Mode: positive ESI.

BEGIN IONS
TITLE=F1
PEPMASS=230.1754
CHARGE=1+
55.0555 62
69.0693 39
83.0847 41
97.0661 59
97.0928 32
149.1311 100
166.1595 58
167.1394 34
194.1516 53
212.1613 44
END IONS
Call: Likely formula C12H23NO3 ([M+H]+, ion C12H24NO3+). Likely class: Fatty Acyls. It comes off at 17.6 min.
Ranked candidates for C12H23NO3 [M+H]+: 0.20 12-amino-12-oxododecanoic acid, NC(=O)CCCCCCCCCCC(=O)O (in silico); 0.80 something else
Peak formulas, by exact mass: 69.0693: C5H9+; 83.0847: C6H11+; 149.1311: C11H17+ (loss of CH7NO3); 166.1595: C11H20N+ (loss of CH2O2 + H2O); 194.1516: C12H20NO+ (loss of 2 H2O)

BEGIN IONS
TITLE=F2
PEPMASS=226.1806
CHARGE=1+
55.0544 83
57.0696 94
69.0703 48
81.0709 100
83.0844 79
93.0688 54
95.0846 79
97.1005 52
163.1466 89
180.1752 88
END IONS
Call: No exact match. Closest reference: FA 13:1;O2 ([M+H-H2O]+ 227.1642), shifted by -0.9840 (+HN -O). (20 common, 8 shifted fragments) Ion formula C13H24NO2+. Likely change: O replaced by NH (such as acid to amide). Treat the relationship as a lead only. It comes off at 20.1 min.
Peak formulas, by exact mass: 55.0544: C4H7+; 57.0696: C4H9+; 69.0703: C5H9+; 81.0709: C6H9+; 83.0844: C6H11+; 93.0688: C7H9+; 95.0846: C7H11+; 97.1005: C7H13+; 163.1466: C12H19+ (loss of CH5NO2); 180.1752: C12H22N+ (loss of CH2O2)

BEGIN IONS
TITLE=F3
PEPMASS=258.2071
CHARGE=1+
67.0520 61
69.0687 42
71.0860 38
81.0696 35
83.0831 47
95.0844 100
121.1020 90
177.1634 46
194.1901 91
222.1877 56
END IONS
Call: The ion is C14H28NO3+. It comes off at 22.4 min.
Peak formulas, by exact mass: 69.0687: C5H9+; 71.0860: C5H11+; 81.0696: C6H9+; 95.0844: C7H11+; 121.1020: C9H13+; 177.1634: C13H21+ (loss of CH7NO3); 194.1901: C13H24N+ (loss of CH2O2 + H2O)

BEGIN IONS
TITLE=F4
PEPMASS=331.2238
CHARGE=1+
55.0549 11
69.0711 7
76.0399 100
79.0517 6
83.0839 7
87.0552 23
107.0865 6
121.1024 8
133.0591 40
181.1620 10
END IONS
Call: Likely formula C16H30N2O5 ([M+H]+, ion C16H31N2O5+). Likely class: Carboxylic acids and derivatives. It comes off at 22.9 min.
Ranked candidates for C16H30N2O5 [M+H]+: 0.20 CCCCCCCCCC(O)CC(=O)NCC(=O)NCC(=O)O (in silico); 0.80 something else
Peak formulas, by exact mass: 55.0549: C4H7+; 76.0399: C2H6NO2+; 83.0839: C6H11+; 87.0552: C3H7N2O+; 133.0591: C4H9N2O3+

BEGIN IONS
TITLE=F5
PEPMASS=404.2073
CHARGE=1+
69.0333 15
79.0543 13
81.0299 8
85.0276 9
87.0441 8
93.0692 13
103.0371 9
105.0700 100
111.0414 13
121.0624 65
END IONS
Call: The ion is C22H30NO6+. It comes off at 24.2 min.
Peak formulas, by exact mass: 69.0333: C4H5O+; 79.0543: C6H7+; 85.0276: C4H5O2+; 87.0441: C4H7O2+; 93.0692: C7H9+; 105.0700: C8H9+

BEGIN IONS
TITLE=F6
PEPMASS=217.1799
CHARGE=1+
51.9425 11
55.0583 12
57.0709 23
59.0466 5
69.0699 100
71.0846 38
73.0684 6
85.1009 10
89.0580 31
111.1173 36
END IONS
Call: Likely formula C12H24O3 ([M+H]+, ion C12H25O3+). It comes off at 24.8 min.
Ranked candidates for C12H24O3 [M+H]+: 0.28 CC(C)C(=O)OCC(C)(C)C(O)C(C)C; 0.07 (1-hydroxy-2,2,4-trimethylpentan-3-yl) 2-methylpropanoate, CC(C)C(=O)OC(C(C)C)C(C)(C)CO; 0.03 3-hydroxy-2,4,4-trimethylpentyl 2-methylpropanoate, CC(C)C(=O)OCC(C)C(O)C(C)(C)C; 0.03 CC(C)C(=O)OC(C(C)CO)C(C)(C)C; 0.59 something else
Peak formulas, by exact mass: 57.0709: C4H9+; 69.0699: C5H9+; 71.0846: C5H11+; 85.1009: C6H13+; 111.1173: C8H15+

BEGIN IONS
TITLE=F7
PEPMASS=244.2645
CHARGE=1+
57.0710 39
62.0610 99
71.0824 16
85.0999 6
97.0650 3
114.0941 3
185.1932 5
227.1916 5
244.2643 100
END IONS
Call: Likely formula C15H33NO ([M+H]+, ion C15H34NO+). It comes off at 25.2 min.
Ranked candidates for C15H33NO [M+H]+: 0.16 2-(tridecan-2-ylamino)ethanol, CCCCCCCCCCCC(C)NCCO; 0.84 something else
Peak formulas, by exact mass: 57.0710: C4H9+; 62.0610: C2H8NO+; 85.0999: C6H13+; 244.2643: precursor

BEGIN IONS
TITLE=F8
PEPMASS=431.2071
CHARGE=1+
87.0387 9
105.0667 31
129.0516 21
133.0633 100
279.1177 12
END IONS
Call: The ion is C24H31O7+. It comes off at 25.2 min.
Peak formulas, by exact mass: 133.0633: C9H9O+

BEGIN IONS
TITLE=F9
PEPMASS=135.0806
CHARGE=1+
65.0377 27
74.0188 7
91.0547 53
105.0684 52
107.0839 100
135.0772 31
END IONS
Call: Likely formula C9H10O ([M+H]+, ion C9H11O+). Likely class: Benzene and substituted derivatives. It comes off at 25.4 min.
Ranked candidates for C9H10O [M+H]+: 0.10 3,4-Dimethylbenzaldehyde, Cc1ccc(C=O)cc1C; 0.10 2,4-Dimethylbenzaldehyde, Cc1ccc(C=O)c(C)c1; 0.80 something else
Peak formulas, by exact mass: 65.0377: C5H5+ (loss of C4H6O); 91.0547: C7H7+ (loss of C2H4O); 105.0684: C8H9+ (loss of CH2O); 107.0839: C8H11+ (loss of CO)

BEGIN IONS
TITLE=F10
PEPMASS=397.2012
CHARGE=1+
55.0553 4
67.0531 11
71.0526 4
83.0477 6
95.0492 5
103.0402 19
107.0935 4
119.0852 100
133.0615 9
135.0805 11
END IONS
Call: The ion is C24H29O5+. It comes off at 25.5 min.
Ranked candidates for C24H30O6 [M+H-H2O]+: 0.21 Dimethyldibenzylidene sorbitol, Cc1ccc(C2OC3COC(c4ccc(C)c(C)c4)OC3C(C(O)CO)O2)cc1C; 0.07 Cc1ccc(C)c(C2OC3COC(c4cc(C)ccc4C)OC3C(C(O)CO)O2)c1; 0.72 something else
Peak formulas, by exact mass: 67.0531: C5H7+; 83.0477: C5H7O+; 95.0492: C6H7O+; 119.0852: C9H11+; 135.0805: C9H11O+

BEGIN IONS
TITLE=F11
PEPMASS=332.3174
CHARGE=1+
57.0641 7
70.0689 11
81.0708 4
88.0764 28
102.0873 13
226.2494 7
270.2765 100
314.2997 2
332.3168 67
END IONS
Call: Likely formula C19H41NO3 ([M+H]+, ion C19H42NO3+). Likely class: Organonitrogen compounds. It comes off at 25.6 min.
Ranked candidates for C19H41NO3 [M+H]+: 0.20 CCCCCCCCCCCCCN(CCO)CCOCCO (in silico); 0.80 something else
Peak formulas, by exact mass: 88.0764: C4H10NO+; 270.2765: C17H36NO+ (loss of C2H6O2); 332.3168: precursor

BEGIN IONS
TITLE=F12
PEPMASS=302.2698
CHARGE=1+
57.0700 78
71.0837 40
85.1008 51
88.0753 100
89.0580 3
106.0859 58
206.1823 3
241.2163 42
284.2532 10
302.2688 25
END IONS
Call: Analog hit: Lauryl diethanolamide | CCCCCCCCCCCC(=O)N(CCO)CCO | [M+H]+ | delta +14.0157 | +CH2. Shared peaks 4, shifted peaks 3. That gives C17H35NO3 ([M+H]+). Treat the relationship as a lead only. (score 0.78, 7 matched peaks). It comes off at 25.8 min.
Peak formulas, by exact mass: 57.0700: C4H9+; 85.1008: C6H13+; 88.0753: C4H10NO+; 106.0859: C4H12NO2+; 241.2163: C15H29O2+ (loss of C2H7NO); 302.2688: precursor

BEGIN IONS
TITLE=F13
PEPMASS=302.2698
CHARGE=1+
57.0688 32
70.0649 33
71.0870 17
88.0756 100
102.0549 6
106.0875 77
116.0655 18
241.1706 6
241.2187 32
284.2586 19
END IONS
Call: Likely formula C17H35NO3 ([M+H]+, ion C17H36NO3+). Likely class: Fatty Acyls. It comes off at 26.2 min.
Ranked candidates for C17H35NO3 [M+H]+: 0.16 N,N-bis(2-hydroxyethyl)tridecanamide, CCCCCCCCCCCCC(=O)N(CCO)CCO; 0.84 something else
Peak formulas, by exact mass: 57.0688: C4H9+; 70.0649: C4H8N+; 88.0756: C4H10NO+; 102.0549: C4H8NO2+; 284.2586: C17H34NO2+ (loss of H2O)

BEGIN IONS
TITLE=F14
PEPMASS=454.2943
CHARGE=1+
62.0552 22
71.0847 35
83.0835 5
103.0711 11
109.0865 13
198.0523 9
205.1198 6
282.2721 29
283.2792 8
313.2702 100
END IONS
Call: lysophosphatidylethanolamine; LPE 16:0; C21H44NO7P; [M+H]+. It comes off at 26.3 min.
Peak formulas, by exact mass: 71.0847: C5H11+; 198.0523: C5H13NO5P+; 205.1198: C13H17O2+; 313.2702: C19H37O3+

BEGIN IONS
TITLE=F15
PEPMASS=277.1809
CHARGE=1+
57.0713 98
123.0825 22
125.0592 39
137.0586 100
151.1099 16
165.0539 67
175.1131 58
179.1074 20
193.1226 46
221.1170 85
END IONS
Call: The ion is C17H25O3+. It comes off at 26.4 min.
Peak formulas, by exact mass: 125.0592: C7H9O2+; 137.0586: C8H9O2+; 151.1099: C10H15O+; 165.0539: C9H9O3+; 179.1074: C11H15O2+ (loss of C6H10O); 193.1226: C12H17O2+ (loss of C5H8O); 221.1170: C13H17O3+ (loss of C4H8)

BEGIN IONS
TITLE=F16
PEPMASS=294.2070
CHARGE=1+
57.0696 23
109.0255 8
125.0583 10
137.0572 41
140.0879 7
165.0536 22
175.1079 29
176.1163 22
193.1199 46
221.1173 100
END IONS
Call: The ion is C17H28NO3+. It comes off at 26.5 min.
Peak formulas, by exact mass: 57.0696: C4H9+; 125.0583: C7H9O2+; 165.0536: C9H9O3+; 221.1173: C13H17O3+ (loss of C4H11N)

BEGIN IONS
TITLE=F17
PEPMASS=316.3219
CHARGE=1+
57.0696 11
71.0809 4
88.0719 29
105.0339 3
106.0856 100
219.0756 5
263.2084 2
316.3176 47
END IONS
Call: The ion is C19H42NO2+. It comes off at 26.5 min.
Peak formulas, by exact mass: 57.0696: C4H9+; 316.3176: precursor

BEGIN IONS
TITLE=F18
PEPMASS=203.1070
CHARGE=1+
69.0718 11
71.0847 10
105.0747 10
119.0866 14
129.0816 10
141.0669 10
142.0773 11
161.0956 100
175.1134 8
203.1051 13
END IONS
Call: Likely formula C13H14O2 ([M+H]+, ion C13H15O2+). It comes off at 26.9 min.
Ranked candidates for C13H14O2 [M+H]+: 0.42 octadecanoyl-[ACP], C=C(C)C1Cc2cc(C(C)=O)ccc2O1; 0.07 1-(3-acetyl-5-prop-1-en-2-ylphenyl)ethanone, C=C(C)c1cc(C(C)=O)cc(C(C)=O)c1; 0.06 CC1=CC2CC3C=CC(=O)C3(C)C2C1=O; 0.04 CC(=O)c1ccc2c(c1)C=CC(C)(C)O2; 0.41 something else
Peak formulas, by exact mass: 71.0847: C5H11+; 161.0956: C11H13O+ (loss of C2H2O); 203.1051: precursor

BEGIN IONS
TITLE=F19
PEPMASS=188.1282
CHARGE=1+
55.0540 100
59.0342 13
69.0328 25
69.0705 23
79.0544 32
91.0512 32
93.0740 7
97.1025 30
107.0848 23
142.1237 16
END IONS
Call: The ion is C9H18NO3+. Likely class: Fatty Acyls. It comes off at 27.5 min.
Peak formulas, by exact mass: 55.0540: C4H7+; 69.0328: C4H5O+; 69.0705: C5H9+; 79.0544: C6H7+; 107.0848: C8H11+ (loss of CH7NO3)

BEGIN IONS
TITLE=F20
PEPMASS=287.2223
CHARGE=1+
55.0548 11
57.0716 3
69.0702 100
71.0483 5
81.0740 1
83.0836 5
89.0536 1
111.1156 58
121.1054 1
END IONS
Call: C16H30O4, seen as [M+H]+. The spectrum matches 2,2,4-Trimethyl-1,3-pentadienol diisobutyrate, CC(C)C(=O)OCC(C)(C)C(OC(=O)C(C)C)C(C)C (MSI level 2). Class: Organic acids and derivatives / Carboxylic acids and derivatives. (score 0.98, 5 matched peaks). It comes off at 27.8 min.
Peak formulas, by exact mass: 55.0548: C4H7+; 69.0702: C5H9+; 71.0483: C4H7O+ (piece *C(=O)C(C)C); 111.1156: C8H15+

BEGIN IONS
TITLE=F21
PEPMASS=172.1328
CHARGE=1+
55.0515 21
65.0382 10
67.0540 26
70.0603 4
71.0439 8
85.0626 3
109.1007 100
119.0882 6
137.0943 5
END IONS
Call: The ion is C9H18NO2+. It comes off at 27.9 min.
Peak formulas, by exact mass: 65.0382: C5H5+; 67.0540: C5H7+; 109.1007: C8H13+ (loss of CH5NO2); 137.0943: C9H13O+ (loss of H2O + NH3)

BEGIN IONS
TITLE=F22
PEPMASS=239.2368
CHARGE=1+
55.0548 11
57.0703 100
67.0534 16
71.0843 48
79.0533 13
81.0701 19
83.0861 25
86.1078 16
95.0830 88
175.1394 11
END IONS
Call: The ion is C16H31O+. Likely class: Fatty Acyls. It comes off at 28.5 min.
Peak formulas, by exact mass: 55.0548: C4H7+; 57.0703: C4H9+; 67.0534: C5H7+; 71.0843: C5H11+; 79.0533: C6H7+; 81.0701: C6H9+; 83.0861: C6H11+

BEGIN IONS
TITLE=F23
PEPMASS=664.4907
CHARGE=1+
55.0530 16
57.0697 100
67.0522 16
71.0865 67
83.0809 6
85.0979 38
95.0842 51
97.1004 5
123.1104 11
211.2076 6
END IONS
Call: The ion is C35H71NO8P+. Likely class: Glycerophospholipids. It comes off at 28.6 min.
Peak formulas, by exact mass: 55.0530: C4H7+; 57.0697: C4H9+; 71.0865: C5H11+; 95.0842: C7H11+; 97.1004: C7H13+

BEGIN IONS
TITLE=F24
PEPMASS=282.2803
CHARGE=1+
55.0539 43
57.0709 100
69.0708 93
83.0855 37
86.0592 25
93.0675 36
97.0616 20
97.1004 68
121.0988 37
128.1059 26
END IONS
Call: The ion is C18H36NO+. It comes off at 29.0 min.
Peak formulas, by exact mass: 55.0539: C4H7+; 57.0709: C4H9+; 69.0708: C5H9+; 83.0855: C6H11+; 86.0592: C4H8NO+; 97.1004: C7H13+; 128.1059: C7H14NO+

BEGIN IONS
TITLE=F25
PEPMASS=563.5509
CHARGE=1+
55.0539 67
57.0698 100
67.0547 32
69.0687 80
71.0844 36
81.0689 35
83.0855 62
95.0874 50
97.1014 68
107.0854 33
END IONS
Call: The ion is C36H71N2O2+. Likely class: Fatty Acyls. It comes off at 29.1 min.
Peak formulas, by exact mass: 55.0539: C4H7+; 57.0698: C4H9+; 67.0547: C5H7+; 69.0687: C5H9+; 71.0844: C5H11+; 81.0689: C6H9+; 83.0855: C6H11+; 97.1014: C7H13+; 107.0854: C8H11+

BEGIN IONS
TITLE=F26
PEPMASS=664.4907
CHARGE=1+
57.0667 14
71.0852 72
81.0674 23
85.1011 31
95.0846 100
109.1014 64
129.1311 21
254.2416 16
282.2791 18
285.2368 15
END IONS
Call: The ion is C35H71NO8P+. Likely class: Glycerophospholipids. It comes off at 29.2 min.
Peak formulas, by exact mass: 71.0852: C5H11+; 85.1011: C6H13+; 95.0846: C7H11+; 109.1014: C8H13+; 282.2791: C18H36NO+

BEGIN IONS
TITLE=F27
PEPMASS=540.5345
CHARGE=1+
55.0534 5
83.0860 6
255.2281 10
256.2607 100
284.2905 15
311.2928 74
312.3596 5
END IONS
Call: The ion is C34H70NO3+. It comes off at 30.6 min.
Peak formulas, by exact mass: 55.0534: C4H7+; 83.0860: C6H11+; 256.2607: C16H34NO+; 311.2928: C20H39O2+; 312.3596: C21H46N+

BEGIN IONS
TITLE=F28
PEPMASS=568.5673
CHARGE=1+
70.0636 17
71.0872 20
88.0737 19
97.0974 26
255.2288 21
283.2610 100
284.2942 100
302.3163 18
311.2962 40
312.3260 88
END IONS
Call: The ion is C36H74NO3+. Likely class: Fatty Acyls. It comes off at 33.8 min.
Peak formulas, by exact mass: 255.2288: C16H31O2+; 283.2610: C18H35O2+; 284.2942: C18H38NO+; 312.3260: C20H42NO+

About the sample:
Species: Vibrio cholerae
Mass spectrometer: 6530A Q-TOF LC/MS
Strain: O1 El Tor A1552 smooth variant
Medium: Lysogeny Broth
Study: Vibrio cholerae in planktonic and biofilm growth modes exposed to Ag nanoparticles
MassIVE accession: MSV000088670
